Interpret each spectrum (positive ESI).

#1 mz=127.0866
Peak: 58.066 / 18 (C3H8N+ (loss of C3H3NO)) | Peak: 59.061 / 72 (C2H7N2+ (loss of C4H4O)) | Peak: 68.050 / 8 (C4H6N+ (loss of C2H5NO)) | Peak: 69.034 / 28 (C4H5O+ (loss of C2H6N2)) | Peak: 85.077 / 59 (C4H9N2+ (loss of C2H2O)) | Peak: 86.061 / 12 (C4H8NO+ (loss of C2H3N)) | Peak: 86.097 / 16 | Peak: 99.092 / 16 (C5H11N2+ (loss of CO)) | Peak: 116.972 / 9 | Peak: 127.087 / 100 (C6H11N2O+ (precursor))
Result: Ion C6H11N2O+, likely [M+H]+ of C6H10N2O; structure open. Retention time: 709 s.
Ranked candidates for C6H10N2O [M+H]+: 2,4-dimethyl-4,5-dihydro-1H-pyrimidin-6-one, CC1=NC(C)CC(=O)N1, p=45% | 2-methyl-1,4,5,6-tetrahydro-1,3-diazepin-7-one, CC1=NCCCC(=O)N1, p=6% | something else, p=49%

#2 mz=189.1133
Peak: 106.905 / 3 | Peak: 107.061 / 24 (C6H7N2+ (loss of C4H6N2)) | Peak: 131.060 / 3 (C8H7N2+ (loss of C2H6N2)) | Peak: 147.091 / 4 (C9H11N2+ (loss of CH2N2)) | Peak: 148.087 / 34 (C8H10N3+ (loss of C2H3N)) | Peak: 149.070 / 5 | Peak: 161.107 / 3 | Peak: 162.103 / 4 (C9H12N3+ (loss of HCN)) | Peak: 172.087 / 24 (C10H10N3+ (loss of NH3)) | Peak: 189.114 / 100 (C10H13N4+ (precursor))
Result: Composition C10H13N4+; not identified further. May be an in-source fragment. Retention time: 707 s.

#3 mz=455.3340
Peak: 115.037 / 38 (C3H8NaO3+) | Peak: 147.117 / 1 | Peak: 198.108 / 1 | Peak: 311.002 / 1 | Peak: 345.760 / 1 | Peak: 363.288 / 3 (C21H40NaO3+ (loss of C3H8O3)) | Peak: 455.335 / 100 (C24H48NaO6+ (precursor))
Result: Ion C24H48NaO6+, likely [M+Na]+ of C24H48O6; structure open. Retention time: 419 s.

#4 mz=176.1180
Peak: 95.061 / 2 (C5H7N2+ (loss of C5H7N)) | Peak: 134.071 / 2 (C7H8N3+ (loss of C3H6)) | Peak: 135.092 / 5 (C8H11N2+ (loss of C2H3N)) | Peak: 136.087 / 3 (C7H10N3+ (loss of C3H4)) | Peak: 136.099 / 2 (C8H12N2+•) | Peak: 148.087 / 2 (C8H10N3+ (loss of C2H4)) | Peak: 148.112 / 2 | Peak: 159.091 / 1 (C10H11N2+ (loss of NH3)) | Peak: 161.095 / 3 (C9H11N3+•) | Peak: 176.118 / 100 (C10H14N3+ (precursor))
Result: Composition C10H14N3+; not identified further. Retention time: 709 s.

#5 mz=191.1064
Peak: 53.024 / 6 | Peak: 127.108 / 6 | Peak: 133.064 / 8 (C9H9O+ (loss of C3H6O)) | Peak: 135.116 / 8 | Peak: 149.024 / 8 | Peak: 173.097 / 8 (C12H13O+ (loss of H2O)) | Peak: 176.083 / 12 (C11H12O2+•) | Peak: 191.107 / 100 (C12H15O2+ (precursor))
Result: Composition C12H15O2+; not identified further. Retention time: 440 s.
Ranked candidates for C12H14O2 [M+H]+: 7-methoxy-2,6-dimethyl-2,3-dihydroinden-1-one, COc1c(C)ccc2c1C(=O)C(C)C2, p=14% | 4-ethenyl-7a-methyl-2,3,6,7-tetrahydroindene-1,5-dione, C=CC1=C2CCC(=O)C2(C)CCC1=O, p=10% | 2,5,6-trimethyl-2,3-dihydro-1H-indene-4,7-dione, CC1=C(C)C(=O)C2=C(CC(C)C2)C1=O, p=9% | something else, p=67%

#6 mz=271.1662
Peak: 124.087 / 34 (C6H10N3+) | Peak: 133.875 / 4 | Peak: 148.087 / 28 (C8H10N3+) | Peak: 167.171 / 4 | Peak: 189.112 / 18 | Peak: 213.112 / 5 | Peak: 230.140 / 30 (C12H16N5+ (loss of C2H3N)) | Peak: 231.124 / 11 | Peak: 254.140 / 6 (C14H16N5+ (loss of NH3)) | Peak: 271.166 / 100 (C14H19N6+ (precursor))
Result: Composition C14H19N6+; not identified further. This ion alone may not settle the call. Retention time: 710 s.

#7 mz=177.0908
Peak: 58.066 / 16 | Peak: 91.055 / 13 (C7H7+ (loss of C4H6O2)) | Peak: 93.070 / 6 (C7H9+ (loss of C4H4O2)) | Peak: 95.086 / 8 (C7H11+ (loss of C4H2O2)) | Peak: 119.049 / 40 (C8H7O+ (loss of C3H6O)) | Peak: 121.065 / 6 (C8H9O+ (loss of C3H4O)) | Peak: 121.101 / 13 (C9H13+ (loss of C2O2)) | Peak: 135.117 / 9 | Peak: 149.096 / 16 (C10H13O+ (loss of CO)) | Peak: 177.091 / 100 (C11H13O2+ (precursor))
Result: Composition C11H13O2+; not identified further. Retention time: 410 s.

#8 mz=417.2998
Peak: 81.071 / 13 (C6H9+) | Peak: 109.101 / 8 (C8H13+) | Peak: 149.096 / 12 (C10H13O+) | Peak: 165.091 / 100 (C10H13O2+) | Peak: 175.112 / 8 (C12H15O+) | Peak: 177.091 / 12 (C11H13O2+) | Peak: 191.107 / 10 (C12H15O2+) | Peak: 203.107 / 9 (C13H15O2+) | Peak: 205.122 / 14 (C13H17O2+) | Peak: 399.288 / 13
Result: Composition C26H41O4+; not identified further. Retention time: 417 s.

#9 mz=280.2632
Peak: 51.947 / 6 | Peak: 57.071 / 11 (C4H9+) | Peak: 67.055 / 6 (C5H7+) | Peak: 71.086 / 11 (C5H11+) | Peak: 81.070 / 7 (C6H9+) | Peak: 82.946 / 6 | Peak: 107.086 / 5 (C8H11+) | Peak: 109.102 / 7 (C8H13+) | Peak: 179.132 / 5 | Peak: 280.263 / 100 (C18H34NO+ (precursor))
Result: Composition C18H34NO+; not identified further. Retention time: 429 s.

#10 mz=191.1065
Peak: 81.070 / 6 (C6H9+) | Peak: 95.086 / 10 (C7H11+ (loss of C5H4O2)) | Peak: 121.102 / 6 (C9H13+ (loss of C3H2O2)) | Peak: 135.081 / 6 (C9H11O+ (loss of C3H4O)) | Peak: 135.117 / 10 (C10H15+ (loss of C2O2)) | Peak: 163.112 / 12 (C11H15O+ (loss of CO)) | Peak: 167.056 / 6 | Peak: 173.096 / 7 (C12H13O+ (loss of H2O)) | Peak: 176.083 / 10 (C11H12O2+•) | Peak: 191.107 / 100 (C12H15O2+ (precursor))
Result: Composition C12H15O2+; not identified further. Retention time: 405 s.

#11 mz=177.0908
Peak: 58.066 / 8 | Peak: 91.055 / 7 (C7H7+ (loss of C4H6O2)) | Peak: 93.071 / 4 (C7H9+ (loss of C4H4O2)) | Peak: 119.049 / 18 (C8H7O+ (loss of C3H6O)) | Peak: 121.065 / 8 (C8H9O+ (loss of C3H4O)) | Peak: 131.086 / 4 (C10H11+ (loss of CH2O2)) | Peak: 137.047 / 4 | Peak: 149.097 / 22 (C10H13O+ (loss of CO)) | Peak: 153.937 / 16 | Peak: 177.091 / 100 (C11H13O2+ (precursor))
Result: Composition C11H13O2+; not identified further. Retention time: 473 s.

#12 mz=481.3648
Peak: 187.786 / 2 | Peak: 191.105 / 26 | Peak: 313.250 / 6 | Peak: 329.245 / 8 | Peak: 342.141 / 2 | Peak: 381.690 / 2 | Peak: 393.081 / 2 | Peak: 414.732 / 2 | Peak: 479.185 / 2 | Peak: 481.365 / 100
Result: No confident match or formula. Retention time: 455 s.

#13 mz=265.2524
Peak: 69.071 / 59 (C5H9+) | Peak: 81.070 / 53 (C6H9+) | Peak: 83.086 / 54 (C6H11+) | Peak: 95.086 / 59 (C7H11+) | Peak: 97.102 / 46 (C7H13+) | Peak: 109.102 / 37 (C8H13+) | Peak: 121.101 / 35 (C9H13+) | Peak: 135.117 / 35 (C10H15+) | Peak: 247.242 / 53 (C18H31+ (loss of H2O)) | Peak: 265.252 / 100 (C18H33O+ (precursor))
Result: Ion C18H33O+, likely [M+H-H2O]+ of C18H34O2; structure open. Class: Fatty Acyls. Retention time: 416 s.

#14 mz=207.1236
Peak: 58.066 / 7 (C3H8N+) | Peak: 83.061 / 20 (C4H7N2+) | Peak: 84.045 / 7 (C4H6NO+) | Peak: 115.964 / 11 | Peak: 124.087 / 34 (C6H10N3+ (loss of C4H5NO)) | Peak: 148.087 / 40 (C8H10N3+ (loss of C2H5NO)) | Peak: 165.114 / 100 (C8H13N4+ (loss of C2H2O)) | Peak: 166.097 / 35 (C8H12N3O+ (loss of C2H3N)) | Peak: 190.097 / 8 (C10H12N3O+ (loss of NH3)) | Peak: 207.124 / 40 (C10H15N4O+ (precursor))
Result: Composition C10H15N4O+; not identified further. Retention time: 706 s.

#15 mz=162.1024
Peak: 121.076 / 4 (C7H9N2+ (loss of C2H3N)) | Peak: 121.966 / 2 | Peak: 122.072 / 3 (C6H8N3+ (loss of C3H4)) | Peak: 122.084 / 2 (C7H10N2+•) | Peak: 135.091 / 2 (C8H11N2+ (loss of HCN)) | Peak: 136.087 / 1 (C7H10N3+ (loss of C2H2)) | Peak: 138.993 / 2 | Peak: 140.082 / 2 | Peak: 147.079 / 1 (C8H9N3+•) | Peak: 162.102 / 100 (C9H12N3+ (precursor))
Result: Composition C9H12N3+; not identified further. Retention time: 708 s.

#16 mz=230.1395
Peak: 57.892 / 5 | Peak: 58.066 / 5 (C3H8N+) | Peak: 119.146 / 5 | Peak: 148.087 / 29 (C8H10N3+ (loss of C4H6N2)) | Peak: 149.072 / 7 | Peak: 189.114 / 11 (C10H13N4+ (loss of C2H3N)) | Peak: 213.115 / 7 | Peak: 230.141 / 100 (C12H16N5+ (precursor))
Result: Composition C12H16N5+; not identified further. Class: Diazines. Retention time: 705 s.

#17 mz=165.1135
Peak: 83.061 / 32 (C4H7N2+ (loss of C4H6N2)) | Peak: 84.045 / 10 | Peak: 107.061 / 26 (C6H7N2+ (loss of C2H6N2)) | Peak: 115.964 / 82 | Peak: 116.972 / 24 | Peak: 124.087 / 100 (C6H10N3+ (loss of C2H3N)) | Peak: 125.082 / 12 (C5H9N4+ (loss of C3H4)) | Peak: 133.975 / 32 | Peak: 148.087 / 43 (C8H10N3+ (loss of NH3)) | Peak: 165.114 / 49 (C8H13N4+ (precursor))
Result: Composition C8H13N4+; not identified further. Retention time: 540 s.

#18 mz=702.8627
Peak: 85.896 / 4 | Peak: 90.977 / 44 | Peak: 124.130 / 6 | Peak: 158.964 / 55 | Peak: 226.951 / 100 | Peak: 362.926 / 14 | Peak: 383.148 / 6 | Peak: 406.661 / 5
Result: Unassigned. Retention time: 710 s.

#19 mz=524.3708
Peak: 86.097 / 23 (C5H12N+) | Peak: 104.107 / 92 (C5H14NO+) | Peak: 125.000 / 9 (C2H6O4P+) | Peak: 184.073 / 100 (C5H15NO4P+) | Peak: 256.875 / 4 | Peak: 349.991 / 4 | Peak: 410.437 / 5 | Peak: 427.439 / 4 | Peak: 474.425 / 4 | Peak: 524.374 / 7 (C26H55NO7P+ (precursor))
Result: [M+H]+ of LPC 18:0, C26H54NO7P (rule-based lipid annotation). The spectrum gives chain length, not branching or attachment site. Retention time: 412 s.

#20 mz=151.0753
Peak: 67.055 / 8 (C5H7+ (loss of C4H4O2)) | Peak: 68.943 / 5 | Peak: 81.071 / 4 (C6H9+ (loss of C3H2O2)) | Peak: 88.005 / 4 | Peak: 95.086 / 23 (C7H11+ (loss of C2O2)) | Peak: 105.070 / 4 (C8H9+ (loss of CH2O2)) | Peak: 109.102 / 4 | Peak: 123.081 / 28 (C8H11O+ (loss of CO)) | Peak: 128.019 / 4 | Peak: 151.075 / 100 (C9H11O2+ (precursor))
Result: Composition C9H11O2+; not identified further. Retention time: 409 s.
Ranked candidates for C9H10O2 [M+H]+: 2-Ethyl-4-(2-furanyl)-2-propenal, CCC(C=O)=Cc1ccco1, p=12% | 2-methyl-3-(3-methylfuran-2-yl)prop-2-enal, CC(C=O)=Cc1occc1C, p=6% | something else, p=82%

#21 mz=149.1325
Peak: 67.936 / 29 | Peak: 79.055 / 30 (C6H7+ (loss of C5H10)) | Peak: 81.070 / 55 (C6H9+ (loss of C5H8)) | Peak: 93.071 / 59 (C7H9+ (loss of C4H8)) | Peak: 107.086 / 41 (C8H11+ (loss of C3H6)) | Peak: 121.028 / 34 | Peak: 121.102 / 40 (C9H13+ (loss of C2H4)) | Peak: 126.972 / 27 | Peak: 144.983 / 15 | Peak: 149.133 / 100 (C11H17+ (precursor))
Result: Composition C11H17+; not identified further. Retention time: 466 s.

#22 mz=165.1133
Peak: 83.061 / 58 (C4H7N2+ (loss of C4H6N2)) | Peak: 84.045 / 8 | Peak: 107.061 / 21 (C6H7N2+ (loss of C2H6N2)) | Peak: 123.092 / 11 (C7H11N2+ (loss of CH2N2)) | Peak: 124.087 / 100 (C6H10N3+ (loss of C2H3N)) | Peak: 125.071 / 9 | Peak: 125.082 / 17 (C5H9N4+ (loss of C3H4)) | Peak: 147.092 / 7 | Peak: 148.087 / 65 (C8H10N3+ (loss of NH3)) | Peak: 165.114 / 92 (C8H13N4+ (precursor))
Result: Composition C8H13N4+; not identified further. Retention time: 706 s.

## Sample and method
Organism: Rattus norvegicus
Instrument: Q Exactive
Preparation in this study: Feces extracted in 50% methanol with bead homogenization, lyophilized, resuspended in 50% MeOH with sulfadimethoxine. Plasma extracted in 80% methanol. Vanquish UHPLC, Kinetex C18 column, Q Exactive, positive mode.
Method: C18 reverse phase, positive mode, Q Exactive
Latitude and longitude as deposited: 42.06 N, 87.67 W
Time: time point 4
Material: feces
Strain: Sprague Dawley
Treatment: control diet
Extract: methanol-water methanol-water (1:1)
Sleep: sleep deprivation
Data set: ONR Primary - Stool and Plasma
